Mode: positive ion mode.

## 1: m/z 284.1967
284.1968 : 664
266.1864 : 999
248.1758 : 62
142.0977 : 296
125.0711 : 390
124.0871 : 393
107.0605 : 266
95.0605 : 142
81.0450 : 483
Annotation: Ion C14H26N3O3+, likely [M+H]+ of C14H25N3O3; structure open. (p = 1.00). tR 7.2 min.
Peak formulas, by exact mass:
81.0450 = C4H5N2+
95.0605 = C5H7N2+
107.0605 = C6H7N2+
124.0871 = C6H10N3+
125.0711 = C6H9N2O+
142.0977 = C6H12N3O+
248.1758 = C14H22N3O+ loss of 2 H2O
266.1864 = C14H24N3O2+ loss of H2O
284.1968 = C14H26N3O3+ (precursor)
Possible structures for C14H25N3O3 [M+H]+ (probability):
CCCCCC(O)CC(=O)NC(CO)Cc1cnc[nH]1 (in silico), p=7%
CCC(O)CCCCC(=O)NC(CO)Cc1cnc[nH]1 (in silico), p=3%
O=C(CCCCCCCO)NC(CO)Cc1cnc[nH]1 (in silico), p=3%
not listed, p=87%

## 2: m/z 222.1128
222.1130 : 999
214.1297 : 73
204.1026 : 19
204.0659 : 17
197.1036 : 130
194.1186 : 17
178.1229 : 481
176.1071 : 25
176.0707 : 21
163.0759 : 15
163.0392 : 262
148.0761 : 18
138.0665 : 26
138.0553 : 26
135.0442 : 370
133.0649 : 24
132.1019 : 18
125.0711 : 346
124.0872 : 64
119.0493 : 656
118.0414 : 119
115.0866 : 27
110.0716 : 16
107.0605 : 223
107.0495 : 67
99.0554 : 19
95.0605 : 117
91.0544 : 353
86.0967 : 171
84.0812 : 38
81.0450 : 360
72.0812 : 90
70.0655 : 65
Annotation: Ion formula C12H16NO3+; adduct and structure open. (p = 0.95). tR 7.3 min.
Peak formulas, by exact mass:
70.0655 = C4H8N+
72.0812 = C4H10N+
84.0812 = C5H10N+
86.0967 = C5H12N+
91.0544 = C7H7+
107.0495 = C7H7O+
118.0414 = C8H6O+•
119.0493 = C8H7O+
135.0442 = C8H7O2+ loss of C4H9NO
138.0553 = C7H8NO2+ loss of C5H8O
163.0392 = C9H7O3+ loss of C3H9N
178.1229 = C11H16NO+ loss of CO2
222.1130 = C12H16NO3+ (precursor)

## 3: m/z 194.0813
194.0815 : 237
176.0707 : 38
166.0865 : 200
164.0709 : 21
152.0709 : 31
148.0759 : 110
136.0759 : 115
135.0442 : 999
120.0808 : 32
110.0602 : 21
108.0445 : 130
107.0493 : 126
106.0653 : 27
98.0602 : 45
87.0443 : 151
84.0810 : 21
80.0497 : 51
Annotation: Ion formula C10H12NO3+; adduct and structure open. (p = 0.99). tR 7.3 min.
Peak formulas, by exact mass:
80.0497 = C5H6N+
87.0443 = C4H7O2+
98.0602 = C5H8NO+ loss of C5H4O2
107.0493 = C7H7O+ loss of C3H5NO2
108.0445 = C6H6NO+ loss of C4H6O2
135.0442 = C8H7O2+ loss of C2H5NO
136.0759 = C8H10NO+ loss of C2H2O2
148.0759 = C9H10NO+ loss of CH2O2
166.0865 = C9H12NO2+ loss of CO
194.0815 = C10H12NO3+ (precursor)

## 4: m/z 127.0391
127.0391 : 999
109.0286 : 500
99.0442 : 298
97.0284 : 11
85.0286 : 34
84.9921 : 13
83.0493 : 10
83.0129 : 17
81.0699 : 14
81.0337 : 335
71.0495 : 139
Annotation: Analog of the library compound (Cc1cc(O)c(C)o1); mass difference +13.9793, +O -H2. So [M+H]+ of C6H6O3. Probably CH2 oxidized to a carbonyl; the site is not known. The link is tentative. tR 7.2 min.
Peak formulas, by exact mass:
71.0495 = C4H7O+ loss of C2O2
81.0337 = C5H5O+ loss of CH2O2
83.0129 = C4H3O2+ loss of C2H4O
84.9921 = C3HO3+ loss of C3H6
85.0286 = C4H5O2+ loss of C2H2O
99.0442 = C5H7O2+ loss of CO
109.0286 = C6H5O2+ loss of H2O
127.0391 = C6H7O3+ (precursor)

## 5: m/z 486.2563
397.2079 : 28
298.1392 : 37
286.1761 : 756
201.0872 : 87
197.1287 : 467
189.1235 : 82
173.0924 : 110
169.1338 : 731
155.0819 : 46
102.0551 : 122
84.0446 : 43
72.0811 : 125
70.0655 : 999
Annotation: Ion C21H36N5O8+, likely [M+H]+ of C21H35N5O8; structure open. Likely class: Polypeptides. (p = 1.00). tR 7.3 min.
Peak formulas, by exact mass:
70.0655 = C4H8N+
72.0811 = C4H10N+
84.0446 = C4H6NO+
102.0551 = C4H8NO2+
155.0819 = C7H11N2O2+
169.1338 = C9H17N2O+
173.0924 = C7H13N2O3+
189.1235 = C8H17N2O3+
197.1287 = C10H17N2O2+
201.0872 = C8H13N2O4+
286.1761 = C13H24N3O4+

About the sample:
Species: Solanum lycopersicum
Mass spectrometer: Q Exactive
Preparation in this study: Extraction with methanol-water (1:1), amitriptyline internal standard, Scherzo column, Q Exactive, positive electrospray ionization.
Extract: methanol-water (1:1)
Method: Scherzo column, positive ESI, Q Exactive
Material: Skin
Study: Tomato Endophyte Positive Mode
Repository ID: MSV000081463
